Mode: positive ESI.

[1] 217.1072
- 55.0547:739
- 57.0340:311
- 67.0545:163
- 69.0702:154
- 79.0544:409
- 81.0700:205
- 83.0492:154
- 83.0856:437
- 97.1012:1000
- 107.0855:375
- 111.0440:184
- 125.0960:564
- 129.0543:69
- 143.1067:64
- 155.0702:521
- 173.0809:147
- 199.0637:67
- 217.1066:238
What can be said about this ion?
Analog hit: Azelaic acid | O=C(O)CCCCCCCC(=O)O | [M+H]+ | delta +27.9949 | +CO. That gives C10H16O5 ([M+H]+). The link is tentative. Retention time: 166 s.
Fragment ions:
55.0547 C4H7+ (loss of C6H10O5)
57.0340 C3H5O+ (loss of C7H12O4)
67.0545 C5H7+ (loss of C5H10O5)
69.0702 C5H9+ (loss of C5H8O5)
79.0544 C6H7+ (loss of C4H10O5)
81.0700 C6H9+ (loss of C4H8O5)
83.0492 C5H7O+ (loss of C5H10O4)
83.0856 C6H11+ (loss of C4H6O5)
97.1012 C7H13+ (loss of C3H4O5)
107.0855 C8H11+ (loss of C2H6O5)
111.0440 C6H7O2+ (loss of C4H10O3)
125.0960 C8H13O+ (loss of C2H4O4)
129.0543 C6H9O3+ (loss of C4H8O2)
143.1067 C8H15O2+ (loss of C2H2O3)
217.1066 C10H17O5+ precursor

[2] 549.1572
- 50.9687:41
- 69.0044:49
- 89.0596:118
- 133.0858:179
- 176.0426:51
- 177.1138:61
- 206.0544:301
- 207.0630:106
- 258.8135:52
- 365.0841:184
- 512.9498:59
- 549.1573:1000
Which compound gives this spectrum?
C24H30NaO13+; most likely C24H30O13 as [M+Na]+. No structure assigned. Class: Tannins. Retention time: 171 s.
Ranked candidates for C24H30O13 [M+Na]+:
COc1cc(C(=O)OCC2OC(Oc3c(OC)cc(CO)cc3OC)C(O)C(O)C2O)cc(OC)c1O (in silico) 0.16
COc1cc(C(=O)OCC2OC(Oc3cc(OC)c(OC)c(OC)c3)C(O)C(O)C2O)cc(OC)c1O 0.07
COc1cc(OC)c(OC2OC(COC(=O)c3cc(OC)c(O)c(OC)c3)C(O)C(O)C2O)c(OC)c1 (in silico) 0.03
not listed 0.74
Fragment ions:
89.0596 C4H9O2+
133.0858 C6H13O3+
206.0544 C9H11NaO4+•
207.0630 C9H12NaO4+
365.0841 C15H18NaO9+ (loss of C9H12O4)
549.1573 C24H30NaO13+ precursor

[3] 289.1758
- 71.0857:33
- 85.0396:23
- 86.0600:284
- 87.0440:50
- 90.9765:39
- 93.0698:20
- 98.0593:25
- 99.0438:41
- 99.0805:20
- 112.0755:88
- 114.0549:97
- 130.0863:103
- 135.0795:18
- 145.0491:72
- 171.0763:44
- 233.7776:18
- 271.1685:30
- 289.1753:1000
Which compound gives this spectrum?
The ion is C13H25N2O5+. Class: Carboxylic acids and derivatives. Retention time: 168 s.
Fragment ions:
71.0857 C5H11+
85.0396 C3H5N2O+
86.0600 C4H8NO+
87.0440 C4H7O2+
93.0698 C7H9+ (loss of C6H16N2O5)
98.0593 C5H8NO+ (loss of C8H17NO4)
99.0438 C5H7O2+ (loss of C8H18N2O3)
99.0805 C6H11O+ (loss of C7H14N2O4)
112.0755 C6H10NO+ (loss of C7H15NO4)
114.0549 C5H8NO2+ (loss of C8H17NO3)
130.0863 C6H12NO2+ (loss of C7H13NO3)
135.0795 C9H11O+ (loss of C4H14N2O4)
145.0491 C6H9O4+ (loss of C7H16N2O)
171.0763 C7H11N2O3+ (loss of C6H14O2)
289.1753 C13H25N2O5+ precursor

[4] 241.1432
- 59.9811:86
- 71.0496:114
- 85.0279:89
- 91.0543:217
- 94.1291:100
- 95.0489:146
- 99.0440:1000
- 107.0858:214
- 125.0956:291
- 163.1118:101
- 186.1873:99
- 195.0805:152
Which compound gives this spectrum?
The ion is C13H21O4+. Retention time: 171 s.
Ranked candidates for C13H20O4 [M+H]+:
6,6-dimethylundecane-2,5,7,10-tetrone, CC(=O)CCC(=O)C(C)(C)C(=O)CCC(C)=O (in silico) 0.07
tridecane-2,5,8,12-tetrone, CC(=O)CCCC(=O)CCC(=O)CCC(C)=O 0.04
tridecane-2,5,9,12-tetrone, CC(=O)CCC(=O)CCCC(=O)CCC(C)=O 0.04
not listed 0.85
Fragment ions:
71.0496 C4H7O+ (loss of C9H14O3)
85.0279 C4H5O2+ (loss of C9H16O2)
91.0543 C7H7+ (loss of C6H14O4)
95.0489 C6H7O+ (loss of C7H14O3)
99.0440 C5H7O2+ (loss of C8H14O2)
107.0858 C8H11+ (loss of C5H10O4)
125.0956 C8H13O+ (loss of C5H8O3)
163.1118 C11H15O+ (loss of C2H6O3)

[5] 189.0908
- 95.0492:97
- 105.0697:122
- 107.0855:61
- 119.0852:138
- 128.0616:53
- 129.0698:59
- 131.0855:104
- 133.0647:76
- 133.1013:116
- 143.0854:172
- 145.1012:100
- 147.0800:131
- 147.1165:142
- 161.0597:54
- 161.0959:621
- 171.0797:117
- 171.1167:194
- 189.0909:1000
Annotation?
The ion is C12H13O2+. Retention time: 164 s.
Fragment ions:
95.0492 C6H7O+ (loss of C6H6O)
105.0697 C8H9+ (loss of C4H4O2)
107.0855 C8H11+ (loss of C4H2O2)
119.0852 C9H11+ (loss of C3H2O2)
129.0698 C10H9+ (loss of C2H4O2)
131.0855 C10H11+ (loss of C2H2O2)
133.0647 C9H9O+ (loss of C3H4O)
133.1013 C10H13+ (loss of C2O2)
143.0854 C11H11+ (loss of CH2O2)
145.1012 C11H13+ (loss of CO2)
147.0800 C10H11O+ (loss of C2H2O)
161.0597 C10H9O2+ (loss of C2H4)
161.0959 C11H13O+ (loss of CO)
171.0797 C12H11O+ (loss of H2O)
189.0909 C12H13O2+ precursor

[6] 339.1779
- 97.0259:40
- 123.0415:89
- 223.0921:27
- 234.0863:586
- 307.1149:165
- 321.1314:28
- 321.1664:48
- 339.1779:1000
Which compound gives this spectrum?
C16H28NaO6+; most likely C16H28O6 as [M+Na]+. No structure assigned. Retention time: 171 s.
Ranked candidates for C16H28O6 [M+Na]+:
CCCC(O)CC1CC(O)C=CC(O)C(O)C(C)(C)C(=O)O1 0.13
not listed 0.87
Fragment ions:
97.0259 C3H6NaO2+
123.0415 C5H8NaO2+
321.1664 C16H26NaO5+ (loss of H2O)
339.1779 C16H28NaO6+ precursor

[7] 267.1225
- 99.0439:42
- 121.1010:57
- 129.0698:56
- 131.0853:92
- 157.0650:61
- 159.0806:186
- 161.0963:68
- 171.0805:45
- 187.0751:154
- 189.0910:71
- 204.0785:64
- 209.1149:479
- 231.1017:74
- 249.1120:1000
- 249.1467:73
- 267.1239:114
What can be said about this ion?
C14H19O5+; most likely C14H18O5 as [M+H]+. No structure assigned. Retention time: 170 s.
Fragment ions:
99.0439 C5H7O2+ (loss of C9H12O3)
121.1010 C9H13+ (loss of C5H6O5)
129.0698 C10H9+ (loss of C4H10O5)
131.0853 C10H11+ (loss of C4H8O5)
157.0650 C11H9O+ (loss of C3H10O4)
159.0806 C11H11O+ (loss of C3H8O4)
161.0963 C11H13O+ (loss of C3H6O4)
171.0805 C12H11O+ (loss of C2H8O4)
187.0751 C12H11O2+ (loss of C2H8O3)
189.0910 C12H13O2+ (loss of C2H6O3)
231.1017 C14H15O3+ (loss of 2 H2O)
249.1120 C14H17O4+ (loss of H2O)
267.1239 C14H19O5+ precursor

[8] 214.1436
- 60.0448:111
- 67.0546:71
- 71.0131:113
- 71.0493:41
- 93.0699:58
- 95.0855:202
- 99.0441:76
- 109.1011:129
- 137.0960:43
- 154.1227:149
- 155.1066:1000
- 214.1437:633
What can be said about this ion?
The ion is C11H20NO3+. Retention time: 168 s.
Fragment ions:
60.0448 C2H6NO+ (loss of C9H14O2)
67.0546 C5H7+ (loss of C6H13NO3)
71.0131 C3H3O2+ (loss of C8H17NO)
71.0493 C4H7O+ (loss of C7H13NO2)
93.0699 C7H9+ (loss of C4H11NO3)
95.0855 C7H11+ (loss of C4H9NO3)
99.0441 C5H7O2+ (loss of C6H13NO)
109.1011 C8H13+ (loss of C3H7NO3)
137.0960 C9H13O+ (loss of C2H7NO2)
154.1227 C9H16NO+ (loss of C2H4O2)
155.1066 C9H15O2+ (loss of C2H5NO)
214.1437 C11H20NO3+ precursor

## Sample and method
Source given for the study: environmental samples
Acquired on: Q Exactive
Study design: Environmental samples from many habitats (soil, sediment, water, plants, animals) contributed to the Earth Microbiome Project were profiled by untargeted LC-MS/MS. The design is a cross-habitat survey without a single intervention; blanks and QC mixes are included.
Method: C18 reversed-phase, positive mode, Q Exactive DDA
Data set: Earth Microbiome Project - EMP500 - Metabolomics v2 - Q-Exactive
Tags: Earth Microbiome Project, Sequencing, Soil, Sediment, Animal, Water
